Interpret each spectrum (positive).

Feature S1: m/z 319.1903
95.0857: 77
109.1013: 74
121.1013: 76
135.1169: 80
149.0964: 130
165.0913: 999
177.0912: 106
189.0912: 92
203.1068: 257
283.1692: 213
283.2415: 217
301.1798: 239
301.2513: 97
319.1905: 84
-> Ion formula C19H27O4+; adduct and structure open. Confidence 1.00. Retention time: 257 s.
Peak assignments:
95.0857 C7H11+
109.1013 C8H13+
121.1013 C9H13+
135.1169 C10H15+
149.0964 C10H13O+
165.0913 C10H13O2+
177.0912 C11H13O2+
189.0912 C12H13O2+
203.1068 C13H15O2+
283.1692 C19H23O2+
301.1798 C19H25O3+
319.1905 C19H27O4+ (precursor)

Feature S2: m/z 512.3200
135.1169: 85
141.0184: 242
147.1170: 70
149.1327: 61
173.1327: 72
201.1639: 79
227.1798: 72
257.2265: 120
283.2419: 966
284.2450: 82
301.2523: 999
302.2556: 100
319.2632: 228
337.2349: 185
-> Likely formula C27H42O8 ([M+NH4]+, ion C27H46NO8+). Confidence 0.97. Retention time: 257 s.
Peak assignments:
135.1169 C10H15+
141.0184 C6H5O4+
147.1170 C11H15+
149.1327 C11H17+
173.1327 C13H17+
201.1639 C15H21+
227.1798 C17H23+
257.2265 C19H29+
283.2419 C21H31+
301.2523 C21H33O+
319.2632 C21H35O2+
Structure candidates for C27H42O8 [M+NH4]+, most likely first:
CC(=O)C1CCC2C3CCC4CC(OC5OC(C(=O)O)C(O)C(O)C5O)CCC4(C)C3CCC12C (in silico): 19%
other: 81%

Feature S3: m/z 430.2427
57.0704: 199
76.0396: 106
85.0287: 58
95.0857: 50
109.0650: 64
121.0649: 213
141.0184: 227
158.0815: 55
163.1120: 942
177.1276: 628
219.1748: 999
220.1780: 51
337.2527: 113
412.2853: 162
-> Likely formula C21H32O8 ([M+NH4]+, ion C21H36NO8+). Confidence 0.96. Retention time: 258 s.
Peak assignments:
57.0704 C4H9+
85.0287 C4H5O2+
95.0857 C7H11+
109.0650 C7H9O+
121.0649 C8H9O+
141.0184 C6H5O4+
158.0815 C7H12NO3+
163.1120 C11H15O+
177.1276 C12H17O+
219.1748 C15H23O+

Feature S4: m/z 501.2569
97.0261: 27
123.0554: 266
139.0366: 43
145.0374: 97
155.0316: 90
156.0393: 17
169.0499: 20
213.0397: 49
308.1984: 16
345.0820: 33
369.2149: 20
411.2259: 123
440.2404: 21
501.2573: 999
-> No annotation. Retention time: 261 s.

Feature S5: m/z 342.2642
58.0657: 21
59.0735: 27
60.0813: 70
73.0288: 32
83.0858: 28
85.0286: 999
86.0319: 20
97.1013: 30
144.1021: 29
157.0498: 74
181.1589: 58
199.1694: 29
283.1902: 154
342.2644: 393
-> acylcarnitine; CAR 12:1; C19H35NO4; [M+H]+. Retention time: 261 s.
Peak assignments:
60.0813 C3H10N+
85.0286 C4H5O2+
157.0498 C7H9O4+
181.1589 C12H21O+
283.1902 C16H27O4+
342.2644 C19H36NO4+ (precursor)

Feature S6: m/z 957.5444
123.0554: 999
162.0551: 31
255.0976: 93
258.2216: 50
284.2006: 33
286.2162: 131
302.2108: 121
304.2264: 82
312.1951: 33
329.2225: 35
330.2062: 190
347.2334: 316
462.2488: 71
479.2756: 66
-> No confident match or formula. Retention time: 261 s.

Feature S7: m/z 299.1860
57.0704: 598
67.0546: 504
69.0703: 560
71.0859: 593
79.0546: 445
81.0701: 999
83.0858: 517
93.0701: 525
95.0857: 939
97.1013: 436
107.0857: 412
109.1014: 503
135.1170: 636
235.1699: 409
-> Ion formula probably C16H27O5+. Confidence 0.57. Retention time: 265 s.
Peak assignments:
57.0704 C4H9+
67.0546 C5H7+
69.0703 C5H9+
71.0859 C5H11+
79.0546 C6H7+
81.0701 C6H9+
83.0858 C6H11+
93.0701 C7H9+
95.0857 C7H11+
97.1013 C7H13+
107.0857 C8H11+
109.1014 C8H13+
135.1170 C10H15+
235.1699 C15H23O2+

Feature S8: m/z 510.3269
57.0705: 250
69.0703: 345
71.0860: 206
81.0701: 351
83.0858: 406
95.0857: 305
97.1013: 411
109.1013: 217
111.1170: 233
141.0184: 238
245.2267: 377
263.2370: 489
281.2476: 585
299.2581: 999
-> Likely formula C24H44O10 ([M+NH4]+, ion C24H48NO10+). Confidence 0.93. Retention time: 266 s.
Peak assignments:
57.0705 C4H9+
69.0703 C5H9+
71.0860 C5H11+
81.0701 C6H9+
83.0858 C6H11+
95.0857 C7H11+
97.1013 C7H13+
109.1013 C8H13+
111.1170 C8H15+
141.0184 C6H5O4+
245.2267 C18H29+
263.2370 C18H31O+
281.2476 C18H33O2+
299.2581 C18H35O3+

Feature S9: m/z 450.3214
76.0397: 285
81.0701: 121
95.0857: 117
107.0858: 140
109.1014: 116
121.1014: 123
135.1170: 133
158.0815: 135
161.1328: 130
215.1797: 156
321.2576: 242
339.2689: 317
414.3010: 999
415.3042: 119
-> Glycoursodeoxycholic acid, C26H43NO5, [M+H]+, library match (level 2). SMILES CC(CCC(=O)NCC(=O)O)C1CCC2C3C(O)CC4CC(O)CCC4(C)C3CCC12C Ambiguous: glycodeoxycholic acid (CC(CCC(=O)NCC(=O)O)C1CCC2C3CCC4CC(O)CCC4(C)C3CC(O)C12C) fits too. Retention time: 267 s.
Peak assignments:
76.0397 C2H6NO2+
81.0701 C6H9+
95.0857 C7H11+
107.0858 C8H11+
109.1014 C8H13+
121.1014 C9H13+
135.1170 C10H15+
158.0815 C7H12NO3+
161.1328 C12H17+
215.1797 C16H23+
321.2576 C24H33+
339.2689 C24H35O+
414.3010 C26H40NO3+

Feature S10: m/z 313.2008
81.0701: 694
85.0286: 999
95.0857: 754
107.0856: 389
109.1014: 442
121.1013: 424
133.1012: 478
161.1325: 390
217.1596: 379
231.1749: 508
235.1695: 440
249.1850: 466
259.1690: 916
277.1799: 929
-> Ion formula probably C17H29O5+. Confidence 0.63. Retention time: 267 s.
Peak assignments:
81.0701 C6H9+
85.0286 C4H5O2+
95.0857 C7H11+
107.0856 C8H11+
109.1014 C8H13+
121.1013 C9H13+
133.1012 C10H13+
161.1325 C12H17+
217.1596 C15H21O+
231.1749 C16H23O+
235.1695 C15H23O2+
249.1850 C16H25O2+
259.1690 C17H23O2+
277.1799 C17H25O3+

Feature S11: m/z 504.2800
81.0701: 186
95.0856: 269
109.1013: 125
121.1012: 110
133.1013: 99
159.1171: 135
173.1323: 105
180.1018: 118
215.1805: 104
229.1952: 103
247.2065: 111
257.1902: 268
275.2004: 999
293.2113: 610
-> Likely formula C24H38O10 ([M+NH4]+, ion C24H42NO10+). Confidence 0.96. Retention time: 267 s.
Peak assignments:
81.0701 C6H9+
95.0856 C7H11+
109.1013 C8H13+
121.1012 C9H13+
133.1013 C10H13+
159.1171 C12H15+
173.1323 C13H17+
180.1018 C10H14NO2+
215.1805 C16H23+
229.1952 C17H25+
247.2065 C17H27O+
257.1902 C18H25O+
275.2004 C18H27O2+
293.2113 C18H29O3+

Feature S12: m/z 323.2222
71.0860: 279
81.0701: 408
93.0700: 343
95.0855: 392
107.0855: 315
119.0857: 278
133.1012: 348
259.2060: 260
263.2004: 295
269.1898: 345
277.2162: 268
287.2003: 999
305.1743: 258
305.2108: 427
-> Ion formula C19H31O4+; adduct and structure open. Confidence 0.99. Retention time: 268 s.
Peak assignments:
71.0860 C5H11+
81.0701 C6H9+
93.0700 C7H9+
95.0855 C7H11+
107.0855 C8H11+
119.0857 C9H11+
133.1012 C10H13+
259.2060 C18H27O+
263.2004 C17H27O2+
269.1898 C19H25O+
277.2162 C18H29O2+
287.2003 C19H27O2+
305.2108 C19H29O3+

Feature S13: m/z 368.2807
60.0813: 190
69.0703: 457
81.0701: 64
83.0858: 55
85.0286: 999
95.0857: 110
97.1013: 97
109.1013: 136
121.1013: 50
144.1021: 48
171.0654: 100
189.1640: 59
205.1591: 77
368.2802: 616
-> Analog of CAR 18:2; mass difference -56.0626, -C4H8. Likely C21H37NO4, observed as [M+H]+. Likely change: C4H8 fewer (shorter chain). The link is tentative. Retention time: 268 s.
Peak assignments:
60.0813 C3H10N+
69.0703 C5H9+
81.0701 C6H9+
83.0858 C6H11+
85.0286 C4H5O2+
95.0857 C7H11+
97.1013 C7H13+
109.1013 C8H13+
121.1013 C9H13+
144.1021 C7H14NO2+
189.1640 C14H21+
368.2802 C21H38NO4+ (precursor)

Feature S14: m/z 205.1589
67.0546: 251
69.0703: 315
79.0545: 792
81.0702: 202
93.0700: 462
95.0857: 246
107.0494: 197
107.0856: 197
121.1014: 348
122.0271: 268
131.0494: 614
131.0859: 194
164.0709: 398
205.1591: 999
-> Ion formula C14H21O+; adduct and structure open. Possibly formed in the source. Confidence 0.94. Retention time: 269 s.
Peak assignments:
67.0546 C5H7+
69.0703 C5H9+
79.0545 C6H7+
81.0702 C6H9+
93.0700 C7H9+
95.0857 C7H11+
107.0494 C7H7O+
107.0856 C8H11+
121.1014 C9H13+
131.0859 C10H11+
205.1591 C14H21O+ (precursor)

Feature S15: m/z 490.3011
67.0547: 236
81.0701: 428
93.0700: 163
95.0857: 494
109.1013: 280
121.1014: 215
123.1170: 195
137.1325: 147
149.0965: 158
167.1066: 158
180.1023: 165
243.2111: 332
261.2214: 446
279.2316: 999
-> Likely formula C24H40O9 ([M+NH4]+, ion C24H44NO9+). Confidence 0.98. Retention time: 269 s.
Peak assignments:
67.0547 C5H7+
81.0701 C6H9+
93.0700 C7H9+
95.0857 C7H11+
109.1013 C8H13+
121.1014 C9H13+
123.1170 C9H15+
137.1325 C10H17+
149.0965 C10H13O+
167.1066 C10H15O2+
180.1023 C10H14NO2+
243.2111 C18H27+
261.2214 C18H29O+
279.2316 C18H31O2+

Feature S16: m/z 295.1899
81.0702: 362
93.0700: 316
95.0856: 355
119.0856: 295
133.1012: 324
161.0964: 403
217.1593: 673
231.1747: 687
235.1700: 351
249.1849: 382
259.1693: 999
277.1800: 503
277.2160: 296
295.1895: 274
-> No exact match. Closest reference: FA 18:2;O3 ([M+H-H2O]+ 311.2217), shifted by -16.0313 (-CH4). That gives C17H27O4+. The formula is firmer than the structure. Retention time: 270 s.
Peak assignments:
81.0702 C6H9+
93.0700 C7H9+
95.0856 C7H11+
119.0856 C9H11+
133.1012 C10H13+
161.0964 C11H13O+
235.1700 C15H23O2+
259.1693 C17H23O2+
277.1800 C17H25O3+
295.1895 C17H27O4+ (precursor)

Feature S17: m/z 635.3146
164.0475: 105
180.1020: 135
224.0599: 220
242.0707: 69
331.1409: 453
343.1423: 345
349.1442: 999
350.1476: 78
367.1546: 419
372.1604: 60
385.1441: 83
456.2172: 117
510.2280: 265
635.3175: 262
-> No confident match or formula. Retention time: 270 s.

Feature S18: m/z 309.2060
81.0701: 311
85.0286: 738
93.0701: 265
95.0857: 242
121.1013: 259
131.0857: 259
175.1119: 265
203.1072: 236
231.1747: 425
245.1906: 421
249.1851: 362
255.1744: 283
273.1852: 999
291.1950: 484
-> Ion formula C18H29O4+; adduct and structure open. Confidence 1.00. Retention time: 271 s.
Peak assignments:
81.0701 C6H9+
85.0286 C4H5O2+
93.0701 C7H9+
95.0857 C7H11+
121.1013 C9H13+
131.0857 C10H11+
175.1119 C12H15O+
231.1747 C16H23O+
245.1906 C17H25O+
249.1851 C16H25O2+
255.1744 C18H23O+
273.1852 C18H25O2+
291.1950 C18H27O3+

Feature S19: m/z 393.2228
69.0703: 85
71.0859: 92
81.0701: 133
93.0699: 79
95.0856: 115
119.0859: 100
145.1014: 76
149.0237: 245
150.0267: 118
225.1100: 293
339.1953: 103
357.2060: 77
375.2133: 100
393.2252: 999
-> Likely formula C20H34O6 ([M+Na]+, ion C20H34NaO6+). Confidence 0.93. Retention time: 271 s.
Peak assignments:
69.0703 C5H9+
71.0859 C5H11+
81.0701 C6H9+
93.0699 C7H9+
95.0856 C7H11+
119.0859 C9H11+
145.1014 C11H13+
149.0237 C8H5O3+
225.1100 C10H18NaO4+
375.2133 C20H32NaO5+
393.2252 C20H34NaO6+ (precursor)

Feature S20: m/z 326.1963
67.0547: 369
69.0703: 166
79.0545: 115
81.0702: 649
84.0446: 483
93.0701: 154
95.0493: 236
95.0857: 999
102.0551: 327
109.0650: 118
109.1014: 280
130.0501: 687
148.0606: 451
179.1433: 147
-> Level 3: related to FA 12:2 amide of aminoadipate, with -CH2 (-14.0157 Da). Ion C17H28NO5+, neutral C17H27NO5. Suggests one CH2 fewer (demethylated form or lower homolog). Treat the relationship as a lead only. Retention time: 275 s.
Peak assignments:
67.0547 C5H7+
69.0703 C5H9+
79.0545 C6H7+
81.0702 C6H9+
84.0446 C4H6NO+
93.0701 C7H9+
95.0493 C6H7O+
95.0857 C7H11+
102.0551 C4H8NO2+
109.0650 C7H9O+
109.1014 C8H13+
130.0501 C5H8NO3+
148.0606 C5H10NO4+
179.1433 C12H19O+

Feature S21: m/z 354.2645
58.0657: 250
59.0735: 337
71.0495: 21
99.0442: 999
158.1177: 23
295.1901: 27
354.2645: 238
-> Ion formula probably C20H36NO4+. Confidence 0.79. Retention time: 276 s.
Peak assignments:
58.0657 C3H8N+
99.0442 C5H7O2+
354.2645 C20H36NO4+ (precursor)

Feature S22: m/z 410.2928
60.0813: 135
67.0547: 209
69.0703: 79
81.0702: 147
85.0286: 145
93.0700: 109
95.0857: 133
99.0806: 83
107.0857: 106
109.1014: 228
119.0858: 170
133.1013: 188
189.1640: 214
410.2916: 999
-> Fragments are those of a acylcarnitine. Mass fits CAR 16:3;O, C23H39NO5, as [M+H]+. Retention time: 278 s.
Peak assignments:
60.0813 C3H10N+
67.0547 C5H7+
69.0703 C5H9+
81.0702 C6H9+
85.0286 C4H5O2+
93.0700 C7H9+
95.0857 C7H11+
99.0806 C6H11O+
107.0857 C8H11+
109.1014 C8H13+
119.0858 C9H11+
133.1013 C10H13+
189.1640 C14H21+
410.2916 C23H40NO5+ (precursor)

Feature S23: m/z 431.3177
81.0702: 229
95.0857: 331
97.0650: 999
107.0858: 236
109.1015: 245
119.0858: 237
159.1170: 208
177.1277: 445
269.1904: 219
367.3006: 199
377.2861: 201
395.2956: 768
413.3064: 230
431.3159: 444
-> [M+H]+ of C27H42O4: CC(CCCC(C)C1CCC2C3C(O)CC4=CC(=O)CCC4(C)C3CCC12C)C(=O)O. Confidence 0.95. Retention time: 279 s.
Peak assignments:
81.0702 C6H9+
95.0857 C7H11+
97.0650 C6H9O+
107.0858 C8H11+
109.1015 C8H13+
119.0858 C9H11+
159.1170 C12H15+
177.1277 C12H17O+
269.1904 C19H25O+
367.3006 C26H39O+
377.2861 C27H37O+
395.2956 C27H39O2+
413.3064 C27H41O3+
431.3159 C27H43O4+ (precursor)
Structure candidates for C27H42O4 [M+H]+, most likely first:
CC(CCCC(C)C1CCC2C3C(O)CC4=CC(=O)CCC4(C)C3CCC12C)C(=O)O: 95%
other: 5%

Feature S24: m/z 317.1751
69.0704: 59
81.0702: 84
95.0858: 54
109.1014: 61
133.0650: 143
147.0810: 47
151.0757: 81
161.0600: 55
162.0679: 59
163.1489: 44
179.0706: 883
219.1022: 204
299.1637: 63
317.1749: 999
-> Ion formula C19H25O4+; adduct and structure open. Confidence 0.99. Retention time: 279 s.
Peak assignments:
69.0704 C5H9+
81.0702 C6H9+
95.0858 C7H11+
109.1014 C8H13+
133.0650 C9H9O+
147.0810 C10H11O+
151.0757 C9H11O2+
161.0600 C10H9O2+
163.1489 C12H19+
179.0706 C10H11O3+
219.1022 C13H15O3+
299.1637 C19H23O3+
317.1749 C19H25O4+ (precursor)

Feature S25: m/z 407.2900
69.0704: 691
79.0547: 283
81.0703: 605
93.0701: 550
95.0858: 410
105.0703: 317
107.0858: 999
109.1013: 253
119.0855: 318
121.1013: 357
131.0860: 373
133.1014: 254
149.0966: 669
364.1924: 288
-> Ion formula probably C23H39N2O4+. This ion alone may not settle the call. Confidence 0.55. Retention time: 280 s.
Peak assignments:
69.0704 C5H9+
79.0547 C6H7+
81.0703 C6H9+
93.0701 C7H9+
95.0858 C7H11+
105.0703 C8H9+
107.0858 C8H11+
109.1013 C8H13+
119.0855 C9H11+
121.1013 C9H13+
131.0860 C10H11+
133.1014 C10H13+
149.0966 C10H13O+

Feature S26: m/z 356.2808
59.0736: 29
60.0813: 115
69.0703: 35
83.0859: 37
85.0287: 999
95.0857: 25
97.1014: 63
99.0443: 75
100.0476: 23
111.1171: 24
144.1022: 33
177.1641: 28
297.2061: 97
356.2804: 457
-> [M+H]+ of CAR 13:1, C20H37NO4 (rule-based lipid annotation). The chain is known only by its carbons and double bonds. Retention time: 281 s.
Peak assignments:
60.0813 C3H10N+
85.0287 C4H5O2+
97.1014 C7H13+
99.0443 C5H7O2+
297.2061 C17H29O4+
356.2804 C20H38NO4+ (precursor)

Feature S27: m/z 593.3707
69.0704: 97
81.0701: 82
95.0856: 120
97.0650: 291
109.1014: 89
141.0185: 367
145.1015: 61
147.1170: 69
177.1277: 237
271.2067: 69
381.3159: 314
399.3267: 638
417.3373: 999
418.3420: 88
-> Likely formula C33H52O9 ([M+H]+, ion C33H53O9+). Confidence 0.97. Retention time: 282 s.
Peak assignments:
69.0704 C5H9+
81.0701 C6H9+
95.0856 C7H11+
97.0650 C6H9O+
109.1014 C8H13+
141.0185 C6H5O4+
145.1015 C11H13+
147.1170 C11H15+
177.1277 C12H17O+
271.2067 C19H27O+
381.3159 C27H41O+
399.3267 C27H43O2+
417.3373 C27H45O3+

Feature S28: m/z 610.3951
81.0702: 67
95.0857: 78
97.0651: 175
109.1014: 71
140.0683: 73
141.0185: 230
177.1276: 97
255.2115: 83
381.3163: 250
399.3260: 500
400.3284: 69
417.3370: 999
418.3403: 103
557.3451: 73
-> Likely formula C33H52O9 ([M+NH4]+, ion C33H56NO9+). Confidence 0.94. Retention time: 283 s.
Peak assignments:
81.0702 C6H9+
95.0857 C7H11+
97.0651 C6H9O+
109.1014 C8H13+
141.0185 C6H5O4+
177.1276 C12H17O+
255.2115 C19H27+
381.3163 C27H41O+
399.3260 C27H43O2+
417.3370 C27H45O3+

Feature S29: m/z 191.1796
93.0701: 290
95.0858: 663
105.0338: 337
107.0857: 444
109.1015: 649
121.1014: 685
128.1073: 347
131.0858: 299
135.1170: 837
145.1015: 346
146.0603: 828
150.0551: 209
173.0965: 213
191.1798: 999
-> Ion formula C14H23+; adduct and structure open. Confidence 0.93. Retention time: 285 s.
Peak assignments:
93.0701 C7H9+
95.0858 C7H11+
107.0857 C8H11+
109.1015 C8H13+
121.1014 C9H13+
135.1170 C10H15+
191.1798 C14H23+ (precursor)

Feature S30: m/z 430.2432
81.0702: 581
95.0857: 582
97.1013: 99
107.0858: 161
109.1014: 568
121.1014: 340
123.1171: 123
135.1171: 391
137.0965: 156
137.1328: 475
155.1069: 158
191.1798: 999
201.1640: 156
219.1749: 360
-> Likely formula C21H32O8 ([M+NH4]+, ion C21H36NO8+). Confidence 0.96. Retention time: 285 s.
Peak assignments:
81.0702 C6H9+
95.0857 C7H11+
97.1013 C7H13+
107.0858 C8H11+
109.1014 C8H13+
121.1014 C9H13+
123.1171 C9H15+
135.1171 C10H15+
137.0965 C9H13O+
137.1328 C10H17+
155.1069 C9H15O2+
191.1798 C14H23+
201.1640 C15H21+
219.1749 C15H23O+

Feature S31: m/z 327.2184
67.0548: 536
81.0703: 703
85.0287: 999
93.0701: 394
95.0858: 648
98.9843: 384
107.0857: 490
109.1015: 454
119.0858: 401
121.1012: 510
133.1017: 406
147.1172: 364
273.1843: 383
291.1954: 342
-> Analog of Acaranoic acid (CCCCCCCCCCC1CC(C(=O)O)C(C)C(=O)O1); mass difference +27.9949, +CO. Formula C18H30O5, [M+H]+. Treat the relationship as a lead only. Retention time: 288 s.
Peak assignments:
67.0548 C5H7+
81.0703 C6H9+
93.0701 C7H9+
95.0858 C7H11+
107.0857 C8H11+
109.1015 C8H13+
119.0858 C9H11+
121.1012 C9H13+
133.1017 C10H13+
147.1172 C11H15+
273.1843 C18H25O2+
291.1954 C18H27O3+

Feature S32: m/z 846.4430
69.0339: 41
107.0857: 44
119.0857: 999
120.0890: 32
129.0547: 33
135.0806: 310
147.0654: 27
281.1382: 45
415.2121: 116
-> Unknown. Retention time: 291 s.

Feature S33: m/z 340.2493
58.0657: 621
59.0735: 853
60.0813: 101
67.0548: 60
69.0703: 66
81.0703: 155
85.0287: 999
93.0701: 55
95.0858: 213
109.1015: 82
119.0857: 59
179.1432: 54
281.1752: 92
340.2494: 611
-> [M+H]+ of CAR 12:2, C19H33NO4 (rule-based lipid annotation). Double-bond position and branching are not determined. Retention time: 292 s.
Peak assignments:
58.0657 C3H8N+
60.0813 C3H10N+
67.0548 C5H7+
69.0703 C5H9+
81.0703 C6H9+
85.0287 C4H5O2+
93.0701 C7H9+
95.0858 C7H11+
109.1015 C8H13+
119.0857 C9H11+
179.1432 C12H19O+
281.1752 C16H25O4+
340.2494 C19H34NO4+ (precursor)

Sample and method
Sample origin: Homo sapiens
Acquired on: Q Exactive
Clinical group: healthy
Material: urine
Extract: methanol
Method: C18 positive ESI, Q Exactive
Data set: Amerindians UrbanizationGradient
